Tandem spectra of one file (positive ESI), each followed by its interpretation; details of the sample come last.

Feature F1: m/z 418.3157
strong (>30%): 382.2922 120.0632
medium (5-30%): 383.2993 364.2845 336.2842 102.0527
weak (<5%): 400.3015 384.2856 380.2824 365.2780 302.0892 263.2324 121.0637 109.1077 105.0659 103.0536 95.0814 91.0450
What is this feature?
C22H44NO6+; most likely C22H43NO6 as [M+H]+. No structure assigned. Likely class: Carboxylic acids and derivatives. Confidence 0.97. RT 14.6 min.
Ranked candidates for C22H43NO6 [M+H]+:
- 2-(9,10-dihydroxyoctadecanoylamino)-3-hydroxybutanoic acid, CCCCCCCCC(O)C(O)CCCCCCCC(=O)NC(C(=O)O)C(C)O (12%)
- none of these (88%)

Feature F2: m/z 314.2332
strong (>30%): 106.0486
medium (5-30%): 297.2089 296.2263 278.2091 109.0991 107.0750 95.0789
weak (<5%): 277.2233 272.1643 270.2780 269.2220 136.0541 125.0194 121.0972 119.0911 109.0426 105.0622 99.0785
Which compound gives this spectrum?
Ion formula C17H32NO4+; adduct and structure open. Confidence 0.96. RT 14.7 min.

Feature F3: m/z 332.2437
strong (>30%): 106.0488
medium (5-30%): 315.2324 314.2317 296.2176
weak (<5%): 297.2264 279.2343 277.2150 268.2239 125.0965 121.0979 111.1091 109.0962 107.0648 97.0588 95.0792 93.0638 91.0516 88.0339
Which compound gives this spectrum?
C17H34NO5+; most likely C17H33NO5 as [M+H]+. No structure assigned. Confidence 0.96. RT 14.7 min.

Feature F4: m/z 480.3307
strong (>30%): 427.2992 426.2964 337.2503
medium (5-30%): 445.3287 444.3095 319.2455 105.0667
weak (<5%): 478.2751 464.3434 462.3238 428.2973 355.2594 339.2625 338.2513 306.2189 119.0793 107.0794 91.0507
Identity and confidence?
C27H46NO6+; most likely C27H45NO6 as [M+H]+. No structure assigned. Likely class: Steroids and steroid derivatives. Confidence 0.96. RT 14.9 min.

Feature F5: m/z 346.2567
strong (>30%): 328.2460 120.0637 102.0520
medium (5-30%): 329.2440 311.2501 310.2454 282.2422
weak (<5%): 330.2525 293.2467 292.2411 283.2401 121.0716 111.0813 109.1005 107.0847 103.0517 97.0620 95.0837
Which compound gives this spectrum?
C18H36NO5+; most likely C18H35NO5 as [M+H]+. No structure assigned. Likely class: Carboxylic acids and derivatives. Confidence 0.95. RT 14.9 min.

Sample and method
Species: Bacillus velezensis
MS platform: micrOTOF-Q II
Extract: ethyl acetate
Insecticidal activity class: C
Medium: A1 liquid medium
Material: bacterial culture extract
Method: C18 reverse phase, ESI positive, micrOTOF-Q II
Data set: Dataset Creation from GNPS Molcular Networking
Tags: Marine, Bacteria
MassIVE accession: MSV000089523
